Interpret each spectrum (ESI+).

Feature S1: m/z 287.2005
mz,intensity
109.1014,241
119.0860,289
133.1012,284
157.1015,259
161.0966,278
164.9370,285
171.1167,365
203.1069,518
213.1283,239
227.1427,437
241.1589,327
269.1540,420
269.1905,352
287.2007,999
Composition C19H27O2+; not identified further. tR 10.1 min.
Annotated peaks: 109.1014 C8H13+; 119.0860 C9H11+; 161.0966 C11H13O+; 171.1167 C13H15+; 203.1069 C13H15O2+; 213.1283 C15H17O+; 227.1427 C16H19O+; 241.1589 C17H21O+; 269.1905 C19H25O+; 287.2007 C19H27O2+ (precursor)

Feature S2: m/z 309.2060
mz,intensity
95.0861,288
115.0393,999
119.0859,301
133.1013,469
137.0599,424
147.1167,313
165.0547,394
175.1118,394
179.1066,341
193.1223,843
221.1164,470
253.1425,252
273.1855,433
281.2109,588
Composition C18H29O4+; not identified further. tR 9.9 min.
Annotated peaks: 95.0861 C7H11+; 115.0393 C5H7O3+; 119.0859 C9H11+; 137.0599 C8H9O2+; 147.1167 C11H15+; 165.0547 C9H9O3+; 175.1118 C12H15O+; 179.1066 C11H15O2+; 193.1223 C12H17O2+; 273.1855 C18H25O2+; 281.2109 C17H29O3+

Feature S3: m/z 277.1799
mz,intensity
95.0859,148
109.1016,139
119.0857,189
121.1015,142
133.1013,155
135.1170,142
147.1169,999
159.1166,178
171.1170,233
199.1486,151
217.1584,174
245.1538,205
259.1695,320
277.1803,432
Composition C17H25O3+; not identified further. tR 9.9 min.
Annotated peaks: 95.0859 C7H11+; 109.1016 C8H13+; 119.0857 C9H11+; 121.1015 C9H13+; 135.1170 C10H15+; 147.1169 C11H15+; 159.1166 C12H15+; 171.1170 C13H15+; 199.1486 C15H19+; 217.1584 C15H21O+; 245.1538 C16H21O2+; 259.1695 C17H23O2+; 277.1803 C17H25O3+ (precursor)

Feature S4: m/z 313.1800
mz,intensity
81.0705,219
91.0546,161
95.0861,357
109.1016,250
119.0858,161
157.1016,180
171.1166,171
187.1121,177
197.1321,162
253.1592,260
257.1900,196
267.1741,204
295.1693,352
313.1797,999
Composition C20H25O3+; not identified further. tR 10.2 min.
Annotated peaks: 81.0705 C6H9+; 91.0546 C7H7+; 95.0861 C7H11+; 109.1016 C8H13+; 119.0858 C9H11+; 171.1166 C13H15+; 187.1121 C13H15O+; 197.1321 C15H17+; 253.1592 C18H21O+; 257.1900 C18H25O+; 267.1741 C19H23O+; 295.1693 C20H23O2+; 313.1797 C20H25O3+ (precursor)

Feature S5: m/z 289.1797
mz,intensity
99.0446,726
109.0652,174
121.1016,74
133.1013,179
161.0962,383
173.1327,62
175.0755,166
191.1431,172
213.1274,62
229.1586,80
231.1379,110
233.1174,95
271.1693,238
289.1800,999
Composition C18H25O3+; not identified further. tR 10.0 min.
Annotated peaks: 99.0446 C5H7O2+; 109.0652 C7H9O+; 121.1016 C9H13+; 161.0962 C11H13O+; 173.1327 C13H17+; 175.0755 C11H11O2+; 191.1431 C13H19O+; 213.1274 C15H17O+; 229.1586 C16H21O+; 231.1379 C15H19O2+; 233.1174 C14H17O3+; 271.1693 C18H23O2+; 289.1800 C18H25O3+ (precursor)

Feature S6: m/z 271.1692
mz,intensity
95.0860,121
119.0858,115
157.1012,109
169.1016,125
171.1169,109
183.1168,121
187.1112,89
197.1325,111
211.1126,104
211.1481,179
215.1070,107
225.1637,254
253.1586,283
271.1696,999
Composition C18H23O2+; not identified further. tR 10.2 min.
Annotated peaks: 95.0860 C7H11+; 119.0858 C9H11+; 169.1016 C13H13+; 171.1169 C13H15+; 183.1168 C14H15+; 197.1325 C15H17+; 211.1126 C15H15O+; 211.1481 C16H19+; 215.1070 C14H15O2+; 225.1637 C17H21+; 253.1586 C18H21O+; 271.1696 C18H23O2+ (precursor)

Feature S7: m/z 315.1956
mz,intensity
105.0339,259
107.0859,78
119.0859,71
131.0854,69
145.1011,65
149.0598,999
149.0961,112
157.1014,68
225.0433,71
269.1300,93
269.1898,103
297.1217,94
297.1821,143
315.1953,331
Composition C20H27O3+; not identified further. tR 9.9 min.
Annotated peaks: 105.0339 C7H5O+; 107.0859 C8H11+; 119.0859 C9H11+; 131.0854 C10H11+; 149.0598 C9H9O2+; 149.0961 C10H13O+; 269.1898 C19H25O+; 315.1953 C20H27O3+ (precursor)

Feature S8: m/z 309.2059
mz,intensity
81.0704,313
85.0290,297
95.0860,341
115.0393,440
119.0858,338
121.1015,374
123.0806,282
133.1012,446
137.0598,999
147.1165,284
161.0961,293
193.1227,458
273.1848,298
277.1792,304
Composition C18H29O4+; not identified further. tR 10.0 min.
Annotated peaks: 81.0704 C6H9+; 85.0290 C4H5O2+; 95.0860 C7H11+; 115.0393 C5H7O3+; 119.0858 C9H11+; 121.1015 C9H13+; 123.0806 C8H11O+; 137.0598 C8H9O2+; 147.1165 C11H15+; 161.0961 C11H13O+; 193.1227 C12H17O2+; 273.1848 C18H25O2+

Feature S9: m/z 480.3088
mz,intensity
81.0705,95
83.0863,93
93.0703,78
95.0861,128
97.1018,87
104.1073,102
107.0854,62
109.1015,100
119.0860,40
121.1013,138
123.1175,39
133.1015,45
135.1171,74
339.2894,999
[M+H]+ of LPE 18:1, C23H46NO7P (rule-based lipid annotation). Double-bond position and branching are not determined. tR 10.2 min.
Annotated peaks: 81.0705 C6H9+; 83.0863 C6H11+; 93.0703 C7H9+; 95.0861 C7H11+; 97.1018 C7H13+; 107.0854 C8H11+; 109.1015 C8H13+; 121.1013 C9H13+; 135.1171 C10H15+; 339.2894 C21H39O3+

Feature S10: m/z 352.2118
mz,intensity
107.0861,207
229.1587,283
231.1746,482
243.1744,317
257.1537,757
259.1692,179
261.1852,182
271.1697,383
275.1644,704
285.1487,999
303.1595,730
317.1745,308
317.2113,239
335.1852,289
Composition C19H30NO5+; not identified further. tR 9.9 min.
Annotated peaks: 107.0861 C8H11+; 229.1587 C16H21O+; 231.1746 C16H23O+; 243.1744 C17H23O+; 257.1537 C17H21O2+; 259.1692 C17H23O2+; 261.1852 C17H25O2+; 271.1697 C18H23O2+; 275.1644 C17H23O3+; 285.1487 C18H21O3+; 303.1595 C18H23O4+; 317.1745 C19H25O4+; 335.1852 C19H27O5+

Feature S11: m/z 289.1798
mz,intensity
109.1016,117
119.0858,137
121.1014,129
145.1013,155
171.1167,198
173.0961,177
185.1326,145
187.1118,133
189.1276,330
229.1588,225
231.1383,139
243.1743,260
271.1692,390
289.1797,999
Composition C18H25O3+; not identified further. tR 9.8 min.
Annotated peaks: 109.1016 C8H13+; 119.0858 C9H11+; 121.1014 C9H13+; 171.1167 C13H15+; 185.1326 C14H17+; 187.1118 C13H15O+; 189.1276 C13H17O+; 229.1588 C16H21O+; 231.1383 C15H19O2+; 243.1743 C17H23O+; 271.1692 C18H23O2+; 289.1797 C18H25O3+ (precursor)

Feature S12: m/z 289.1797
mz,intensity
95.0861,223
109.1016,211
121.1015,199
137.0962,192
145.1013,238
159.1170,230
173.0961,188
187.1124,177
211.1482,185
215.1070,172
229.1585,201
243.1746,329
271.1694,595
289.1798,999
Composition C18H25O3+; not identified further. tR 9.9 min.
Annotated peaks: 95.0861 C7H11+; 109.1016 C8H13+; 121.1015 C9H13+; 137.0962 C9H13O+; 159.1170 C12H15+; 187.1124 C13H15O+; 211.1482 C16H19+; 215.1070 C14H15O2+; 229.1585 C16H21O+; 243.1746 C17H23O+; 271.1694 C18H23O2+; 289.1798 C18H25O3+ (precursor)

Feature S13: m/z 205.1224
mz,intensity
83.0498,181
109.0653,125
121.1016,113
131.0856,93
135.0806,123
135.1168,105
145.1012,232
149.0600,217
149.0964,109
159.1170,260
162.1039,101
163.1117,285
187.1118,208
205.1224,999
Composition C13H17O2+; not identified further. tR 10.0 min.
Annotated peaks: 83.0498 C5H7O+; 109.0653 C7H9O+; 121.1016 C9H13+; 131.0856 C10H11+; 135.0806 C9H11O+; 135.1168 C10H15+; 149.0600 C9H9O2+; 149.0964 C10H13O+; 159.1170 C12H15+; 162.1039 C11H14O+•; 163.1117 C11H15O+; 187.1118 C13H15O+; 205.1224 C13H17O2+ (precursor)

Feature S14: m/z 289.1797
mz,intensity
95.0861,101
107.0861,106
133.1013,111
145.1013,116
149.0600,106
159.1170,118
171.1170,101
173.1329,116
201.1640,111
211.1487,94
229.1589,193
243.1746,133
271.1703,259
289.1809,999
Composition C18H25O3+; not identified further. tR 10.1 min.
Chance of each structure for C18H24O3 [M+H]+: 15% CC(=O)C=CC=C(C)C=CC1=C(C)C(=O)C(O)CC1(C)C; 85% other
Annotated peaks: 95.0861 C7H11+; 107.0861 C8H11+; 149.0600 C9H9O2+; 159.1170 C12H15+; 171.1170 C13H15+; 173.1329 C13H17+; 201.1640 C15H21+; 211.1487 C16H19+; 229.1589 C16H21O+; 243.1746 C17H23O+; 271.1703 C18H23O2+; 289.1809 C18H25O3+ (precursor)

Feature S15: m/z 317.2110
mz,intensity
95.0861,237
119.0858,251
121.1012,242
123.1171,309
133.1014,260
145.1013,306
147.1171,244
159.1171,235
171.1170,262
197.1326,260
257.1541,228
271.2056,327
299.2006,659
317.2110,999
Composition C20H29O3+; not identified further. tR 10.1 min.
Annotated peaks: 95.0861 C7H11+; 119.0858 C9H11+; 121.1012 C9H13+; 123.1171 C9H15+; 147.1171 C11H15+; 159.1171 C12H15+; 171.1170 C13H15+; 197.1326 C15H17+; 257.1541 C17H21O2+; 271.2056 C19H27O+; 299.2006 C20H27O2+; 317.2110 C20H29O3+ (precursor)

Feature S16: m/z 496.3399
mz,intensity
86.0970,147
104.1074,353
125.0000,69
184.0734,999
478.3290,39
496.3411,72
Fragments are those of a lysophosphatidylcholine. Mass fits LPC 16:0, C24H50NO7P, as [M+H]+. The spectrum gives chain length, not branching or attachment site. tR 10.2 min.
Annotated peaks: 86.0970 C5H12N+; 104.1074 C5H14NO+; 125.0000 C2H6O4P+; 184.0734 C5H15NO4P+; 496.3411 C24H51NO7P+ (precursor)

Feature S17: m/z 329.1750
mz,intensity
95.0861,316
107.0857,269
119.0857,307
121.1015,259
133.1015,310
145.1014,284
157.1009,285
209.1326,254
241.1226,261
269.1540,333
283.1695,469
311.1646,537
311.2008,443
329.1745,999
Composition C20H25O4+; not identified further. tR 10.0 min.
Chance of each structure for C20H24O4 [M+H]+: 49% Crocetin, CC(C=CC=C(C)C(=O)O)=CC=CC=C(C)C=CC=C(C)C(=O)O; 51% other
Annotated peaks: 95.0861 C7H11+; 107.0857 C8H11+; 119.0857 C9H11+; 121.1015 C9H13+; 209.1326 C16H17+; 241.1226 C16H17O2+; 269.1540 C18H21O2+; 283.1695 C19H23O2+; 311.1646 C20H23O3+; 329.1745 C20H25O4+ (precursor)

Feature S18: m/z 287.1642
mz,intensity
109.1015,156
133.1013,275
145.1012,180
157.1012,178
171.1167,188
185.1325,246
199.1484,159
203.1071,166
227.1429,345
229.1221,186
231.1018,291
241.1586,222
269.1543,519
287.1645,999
Composition C18H23O3+; not identified further. tR 9.9 min.
Annotated peaks: 109.1015 C8H13+; 171.1167 C13H15+; 185.1325 C14H17+; 199.1484 C15H19+; 203.1071 C13H15O2+; 227.1429 C16H19O+; 229.1221 C15H17O2+; 231.1018 C14H15O3+; 241.1586 C17H21O+; 269.1543 C18H21O2+; 287.1645 C18H23O3+ (precursor)

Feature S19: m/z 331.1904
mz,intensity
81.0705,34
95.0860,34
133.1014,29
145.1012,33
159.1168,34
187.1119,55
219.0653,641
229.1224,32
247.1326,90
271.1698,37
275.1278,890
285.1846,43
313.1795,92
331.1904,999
Composition C20H27O4+; not identified further. tR 9.9 min.
Annotated peaks: 187.1119 C13H15O+; 219.0653 C12H11O4+; 247.1326 C15H19O3+; 271.1698 C18H23O2+; 275.1278 C16H19O4+; 285.1846 C19H25O2+; 313.1795 C20H25O3+; 331.1904 C20H27O4+ (precursor)

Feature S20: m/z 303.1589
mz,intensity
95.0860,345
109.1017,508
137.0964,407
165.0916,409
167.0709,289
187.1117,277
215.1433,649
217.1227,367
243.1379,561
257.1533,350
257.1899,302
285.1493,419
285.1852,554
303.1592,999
Composition C18H23O4+; not identified further. tR 10.0 min.
Annotated peaks: 95.0860 C7H11+; 109.1017 C8H13+; 137.0964 C9H13O+; 165.0916 C10H13O2+; 167.0709 C9H11O3+; 187.1117 C13H15O+; 215.1433 C15H19O+; 217.1227 C14H17O2+; 243.1379 C16H19O2+; 285.1493 C18H21O3+; 303.1592 C18H23O4+ (precursor)

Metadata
Source given for the study: environmental samples
Instrument: Q Exactive
Preparation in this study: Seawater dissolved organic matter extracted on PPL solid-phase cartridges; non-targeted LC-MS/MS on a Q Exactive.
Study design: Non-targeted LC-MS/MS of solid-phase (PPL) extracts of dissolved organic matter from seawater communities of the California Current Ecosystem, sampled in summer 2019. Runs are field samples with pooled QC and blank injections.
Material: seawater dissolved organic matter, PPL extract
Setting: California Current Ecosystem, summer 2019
Extract: PPL solid-phase extraction
Title: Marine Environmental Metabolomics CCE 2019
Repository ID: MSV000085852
